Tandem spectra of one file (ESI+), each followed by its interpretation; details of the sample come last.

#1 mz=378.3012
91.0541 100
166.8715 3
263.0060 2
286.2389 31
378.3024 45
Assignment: Ion formula C23H40NO3+; adduct and structure open. It comes off at 374 s.
Peak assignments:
m/z 378.3024 C23H40NO3+ precursor
m/z 91.0541 C7H7+

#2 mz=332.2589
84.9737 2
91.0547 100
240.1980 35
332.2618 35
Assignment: Ion formula C21H34NO2+; adduct and structure open. It comes off at 375 s.
Peak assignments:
m/z 332.2618 C21H34NO2+ precursor
m/z 91.0547 C7H7+

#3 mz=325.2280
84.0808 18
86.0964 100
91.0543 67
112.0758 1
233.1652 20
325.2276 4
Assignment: Denatonium, C21H29N2O, [M]+, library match (level 2). SMILES CC[N+](CC)(CC(=O)Nc1c(C)cccc1C)Cc1ccccc1. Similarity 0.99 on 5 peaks. It comes off at 378 s.
Peak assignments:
m/z 325.2276 C21H29N2O+ precursor
m/z 233.1652 C14H21N2O+ (loss of C7H8)
m/z 112.0758 C6H10NO+
m/z 91.0543 C7H7+ benzyl/tropylium
m/z 86.0964 C5H12N+
m/z 84.0808 C5H10N+

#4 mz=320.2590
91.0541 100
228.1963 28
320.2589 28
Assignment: C20H34NO2+; most likely C20H34NO2 as [M]+. No structure assigned. It comes off at 383 s.
Peak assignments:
m/z 320.2589 C20H34NO2+ precursor
m/z 228.1963 C13H26NO2+ (loss of C7H8)
m/z 91.0541 C7H7+
Candidates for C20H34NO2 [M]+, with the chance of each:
C[N+](C)(CCCCCCCCCCC(=O)O)Cc1ccccc1 (in silico) (17%)
none of these (83%)

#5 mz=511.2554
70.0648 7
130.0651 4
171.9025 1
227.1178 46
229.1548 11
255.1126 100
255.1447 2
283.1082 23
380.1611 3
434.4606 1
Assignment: C27H35N4O6+; most likely C27H34N4O6 as [M+H]+. No structure assigned. It comes off at 392 s.
Peak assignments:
m/z 283.1082 C16H15N2O3+
m/z 255.1126 C15H15N2O2+
m/z 229.1548 C11H21N2O3+
m/z 227.1178 C14H15N2O+
m/z 70.0648 C4H8N+

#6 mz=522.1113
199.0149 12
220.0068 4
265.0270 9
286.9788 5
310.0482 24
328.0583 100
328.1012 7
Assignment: No confident match or formula. It comes off at 395 s.

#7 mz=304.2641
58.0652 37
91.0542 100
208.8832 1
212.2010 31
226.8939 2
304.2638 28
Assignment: C20H34NO+; most likely C20H34NO as [M]+. No structure assigned. It comes off at 396 s.
Peak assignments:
m/z 304.2638 C20H34NO+ precursor
m/z 212.2010 C13H26NO+ (loss of C7H8)
m/z 91.0542 C7H7+
m/z 58.0652 C3H8N+
Candidates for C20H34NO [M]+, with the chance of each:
CC(=O)CCCCCCCCC[N+](C)(C)Cc1ccccc1 (in silico) (22%)
none of these (78%)

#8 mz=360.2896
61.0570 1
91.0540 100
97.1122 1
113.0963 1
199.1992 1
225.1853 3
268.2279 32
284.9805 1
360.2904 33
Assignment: Ion formula C23H38NO2+; adduct and structure open. It comes off at 403 s.
Peak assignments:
m/z 360.2904 C23H38NO2+ precursor
m/z 268.2279 C16H30NO2+ (loss of C7H8)
m/z 91.0540 C7H7+

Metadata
Sample origin: Escherichia coli
Mass spectrometer: Orbitrap ID-X
Method: Orbitrap ID-X LC-MS/MS
Medium: M20
Extract: methanol pellet extraction
Dataset: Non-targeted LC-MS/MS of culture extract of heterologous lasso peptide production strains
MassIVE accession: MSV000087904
